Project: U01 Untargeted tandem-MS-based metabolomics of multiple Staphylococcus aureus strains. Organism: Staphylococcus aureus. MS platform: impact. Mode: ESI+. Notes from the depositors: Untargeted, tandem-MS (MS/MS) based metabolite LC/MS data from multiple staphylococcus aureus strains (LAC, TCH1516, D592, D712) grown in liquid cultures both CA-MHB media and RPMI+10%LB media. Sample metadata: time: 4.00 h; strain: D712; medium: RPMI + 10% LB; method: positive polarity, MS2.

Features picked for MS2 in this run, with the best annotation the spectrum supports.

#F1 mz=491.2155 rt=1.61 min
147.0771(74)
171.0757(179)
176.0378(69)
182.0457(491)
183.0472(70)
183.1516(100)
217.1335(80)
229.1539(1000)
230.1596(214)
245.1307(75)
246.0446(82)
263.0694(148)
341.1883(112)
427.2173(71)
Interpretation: C20H35N4O8S+; most likely C20H34N4O8S as [M+H]+. No structure assigned. Likely class: Polypeptides.
Fragment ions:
- m/z 171.0757 C7H11N2O3+
- m/z 176.0378 C6H10NO3S+
- m/z 217.1335 C13H17N2O+
- m/z 229.1539 C11H21N2O3+

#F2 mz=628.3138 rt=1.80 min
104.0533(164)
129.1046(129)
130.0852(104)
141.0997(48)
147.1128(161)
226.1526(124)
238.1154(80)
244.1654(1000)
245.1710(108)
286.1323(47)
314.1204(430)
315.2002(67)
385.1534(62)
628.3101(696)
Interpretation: C27H46N7O8S+; most likely C27H45N7O8S as [M+H]+. No structure assigned. Likely class: Polypeptides.
Possible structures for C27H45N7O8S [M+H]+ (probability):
- CSCCC(NC(=O)C(C)NC(=O)C1CCC(=O)N1)C(=O)NC(C)C(=O)N1CCCC1C(=O)NC(CCCCN)C(=O)O (in silico) (0.20)
- something else (0.80)
Fragment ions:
- m/z 104.0533 C4H10NS+
- m/z 130.0852 C6H12NO2+
- m/z 147.1128 C6H15N2O2+
- m/z 244.1654 C11H22N3O3+
- m/z 315.2002 C14H27N4O4+
- m/z 385.1534 C16H25N4O5S+
- m/z 628.3101 precursor

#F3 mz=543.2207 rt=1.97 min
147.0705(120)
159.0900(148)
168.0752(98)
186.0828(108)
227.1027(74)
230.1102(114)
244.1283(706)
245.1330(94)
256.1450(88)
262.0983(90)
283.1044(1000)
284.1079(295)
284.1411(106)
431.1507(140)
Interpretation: Ion formula C28H32N4NaO6+; adduct and structure open.
Fragment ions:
- m/z 159.0900 C10H11N2+
- m/z 168.0752 C7H10N3O2+
- m/z 186.0828 C5H13N3NaO3+
- m/z 230.1102 C7H17N3NaO4+

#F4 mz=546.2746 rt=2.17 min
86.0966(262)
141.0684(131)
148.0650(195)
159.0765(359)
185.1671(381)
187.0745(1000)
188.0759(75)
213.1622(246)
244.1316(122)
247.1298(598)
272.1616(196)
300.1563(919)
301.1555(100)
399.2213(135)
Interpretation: C23H40N5O10+; most likely C23H39N5O10 as [M+H]+. No structure assigned.
Fragment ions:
- m/z 86.0966 C5H12N+
- m/z 141.0684 C11H9+
- m/z 159.0765 C6H11N2O3+
- m/z 187.0745 C12H11O2+
- m/z 213.1622 C16H21+
- m/z 244.1316 C15H18NO2+

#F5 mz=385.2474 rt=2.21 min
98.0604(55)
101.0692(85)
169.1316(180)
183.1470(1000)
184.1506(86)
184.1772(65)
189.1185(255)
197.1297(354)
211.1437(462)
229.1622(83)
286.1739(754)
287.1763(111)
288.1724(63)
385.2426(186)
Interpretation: C18H33N4O5+; most likely C18H32N4O5 as [M+H]+. No structure assigned. Likely class: Polypeptides.
Fragment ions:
- m/z 98.0604 C5H8NO+
- m/z 101.0692 C4H9N2O+
- m/z 169.1316 C9H17N2O+
- m/z 183.1470 C10H19N2O+
- m/z 211.1437 C11H19N2O2+
- m/z 286.1739 C13H24N3O4+
- m/z 385.2426 precursor

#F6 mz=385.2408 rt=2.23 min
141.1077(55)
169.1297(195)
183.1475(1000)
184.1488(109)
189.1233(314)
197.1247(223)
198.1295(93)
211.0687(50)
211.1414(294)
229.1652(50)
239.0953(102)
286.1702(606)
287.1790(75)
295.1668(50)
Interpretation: C18H33N4O5+; most likely C18H32N4O5 as [M+H]+. No structure assigned. Likely class: Polypeptides.
Possible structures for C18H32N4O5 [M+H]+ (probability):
- CC(C)CC(NC(=O)C1CCCN1C(=O)C(N)C(C)C)C(=O)NCC(=O)O (in silico) (0.17)
- CCC(C)C(NC(=O)C1CCCN1C(=O)C(N)C(C)C)C(=O)NCC(=O)O (in silico) (0.05)
- something else (0.78)
Fragment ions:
- m/z 183.1475 C10H19N2O+
- m/z 189.1233 C8H17N2O3+
- m/z 197.1247 C5H17N4O4+
- m/z 211.0687 C9H11N2O4+
- m/z 211.1414 C11H19N2O2+
- m/z 229.1652 C10H21N4O2+

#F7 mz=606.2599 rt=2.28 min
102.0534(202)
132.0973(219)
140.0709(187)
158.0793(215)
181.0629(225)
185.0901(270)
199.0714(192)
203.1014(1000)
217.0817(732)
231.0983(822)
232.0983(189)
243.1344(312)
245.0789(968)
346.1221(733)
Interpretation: C24H40N5O13+; most likely C24H39N5O13 as [M+H]+. No structure assigned.
Possible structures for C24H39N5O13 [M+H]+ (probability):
- CCC(C)C(NC(=O)C(CCC(=O)O)NC(=O)C(CC(=O)O)NC(=O)C(CCC(=O)O)NC(=O)C(N)C(C)O)C(=O)O (in silico) (0.06)
- CC(C)CC(NC(=O)C(CCC(=O)O)NC(=O)C(CC(=O)O)NC(=O)C(CCC(=O)O)NC(=O)C(N)C(C)O)C(=O)O (in silico) (0.04)
- something else (0.90)
Fragment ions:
- m/z 140.0709 C7H10NO2+
- m/z 181.0629 C13H9O+
- m/z 185.0901 C8H13N2O3+
- m/z 199.0714 C8H11N2O4+
- m/z 203.1014 C8H15N2O4+
- m/z 217.0817 C8H13N2O5+
- m/z 243.1344 C11H19N2O4+
- m/z 346.1221 C13H20N3O8+

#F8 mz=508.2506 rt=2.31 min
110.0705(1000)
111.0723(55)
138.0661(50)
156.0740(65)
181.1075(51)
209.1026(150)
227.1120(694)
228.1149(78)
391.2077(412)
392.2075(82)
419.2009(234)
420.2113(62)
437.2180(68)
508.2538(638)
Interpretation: C22H34N7O7+; most likely C22H33N7O7 as [M+H]+. No structure assigned. Likely class: Polypeptides.
Possible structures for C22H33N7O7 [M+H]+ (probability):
- CCC(C)C(NC(=O)CNC(=O)C1CCC(=O)N1)C(=O)NC(Cc1cnc[nH]1)C(=O)NC(C)C(=O)O (in silico) (0.21)
- something else (0.79)
Fragment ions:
- m/z 110.0705 C5H8N3+
- m/z 138.0661 C6H8N3O+
- m/z 391.2077 C18H27N6O4+
- m/z 419.2009 C19H27N6O5+
- m/z 508.2538 precursor

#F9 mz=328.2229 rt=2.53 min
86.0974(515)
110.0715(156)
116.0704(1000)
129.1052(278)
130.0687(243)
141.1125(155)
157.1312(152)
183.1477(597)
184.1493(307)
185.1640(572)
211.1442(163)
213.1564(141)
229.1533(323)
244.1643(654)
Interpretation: C16H30N3O4+; most likely C16H29N3O4 as [M+H]+. No structure assigned.
Possible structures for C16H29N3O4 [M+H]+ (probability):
- Val-Ile-Pro, CCC(C)C(NC(=O)C(N)C(C)C)C(=O)N1CCCC1C(=O)O (0.07)
- Ile-Val-Pro, CCC(C)C(N)C(=O)NC(C(=O)N1CCCC1C(=O)O)C(C)C (0.06)
- Leu-Val-Pro, CC(C)CC(N)C(=O)NC(C(=O)N1CCCC1C(=O)O)C(C)C (0.05)
- Val-Leu-Pro, CC(C)CC(NC(=O)C(N)C(C)C)C(=O)N1CCCC1C(=O)O (0.03)
- something else (0.79)
Fragment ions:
- m/z 86.0974 C5H12N+
- m/z 110.0715 C5H8N3+
- m/z 116.0704 C5H10NO2+
- m/z 183.1477 C10H19N2O+
- m/z 185.1640 C10H21N2O+
- m/z 211.1442 C11H19N2O2+
- m/z 229.1533 C11H21N2O3+
- m/z 244.1643 C11H22N3O3+

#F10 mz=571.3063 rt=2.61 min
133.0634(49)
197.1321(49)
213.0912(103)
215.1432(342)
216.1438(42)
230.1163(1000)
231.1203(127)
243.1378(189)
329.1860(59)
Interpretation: C25H43N6O9+; most likely C25H42N6O9 as [M+H]+. No structure assigned. Likely class: Polypeptides.
Possible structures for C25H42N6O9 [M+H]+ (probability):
- CCC(C)C(NC(=O)C(N)CCC(=O)O)C(=O)NC(C(=O)N1CCCC1C(=O)NC(CC(N)=O)C(=O)O)C(C)C (0.49)
- something else (0.51)
Fragment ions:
- m/z 133.0634 C9H9O+
- m/z 197.1321 C15H17+
- m/z 215.1432 C15H19O+
- m/z 230.1163 C14H16NO2+

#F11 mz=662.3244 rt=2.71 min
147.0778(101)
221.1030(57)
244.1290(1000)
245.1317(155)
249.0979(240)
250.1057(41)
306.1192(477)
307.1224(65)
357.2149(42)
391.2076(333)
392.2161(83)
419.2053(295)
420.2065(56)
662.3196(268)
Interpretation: C29H44N9O9+; most likely C29H43N9O9 as [M+H]+. No structure assigned. Likely class: Polypeptides.
Possible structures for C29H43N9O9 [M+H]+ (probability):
- CC(C)CC(NC(=O)CNC(=O)C(Cc1cnc[nH]1)NC(=O)C1CCC(=O)N1)C(=O)N1CCCC1C(=O)NC(CCC(N)=O)C(=O)O (in silico) (0.12)
- CCC(C)C(NC(=O)CNC(=O)C(Cc1cnc[nH]1)NC(=O)C1CCC(=O)N1)C(=O)N1CCCC1C(=O)NC(CCC(N)=O)C(=O)O (in silico) (0.09)
- something else (0.79)
Fragment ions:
- m/z 221.1030 C10H13N4O2+
- m/z 249.0979 C11H13N4O3+

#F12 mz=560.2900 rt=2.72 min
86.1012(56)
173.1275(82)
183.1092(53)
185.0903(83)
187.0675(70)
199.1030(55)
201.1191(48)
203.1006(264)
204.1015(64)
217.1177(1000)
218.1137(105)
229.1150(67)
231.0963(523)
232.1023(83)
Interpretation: C24H42N5O10+; most likely C24H41N5O10 as [M+H]+. No structure assigned. Likely class: Polypeptides.
Possible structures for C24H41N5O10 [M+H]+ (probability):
- CCC(C)C(NC(=O)C(CCC(=O)O)NC(=O)C(N)C(C)O)C(=O)N1CCCC1C(=O)NC(C(=O)O)C(C)O (in silico) (0.12)
- CC(C)CC(NC(=O)C(CCC(=O)O)NC(=O)C(N)C(C)O)C(=O)N1CCCC1C(=O)NC(C(=O)O)C(C)O (in silico) (0.07)
- something else (0.81)
Fragment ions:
- m/z 173.1275 C8H17N2O2+
- m/z 183.1092 C4H15N4O4+
- m/z 185.0903 C8H13N2O3+
- m/z 199.1030 C4H15N4O5+
- m/z 203.1006 C8H15N2O4+
- m/z 217.1177 C9H17N2O4+
- m/z 231.0963 C9H15N2O5+
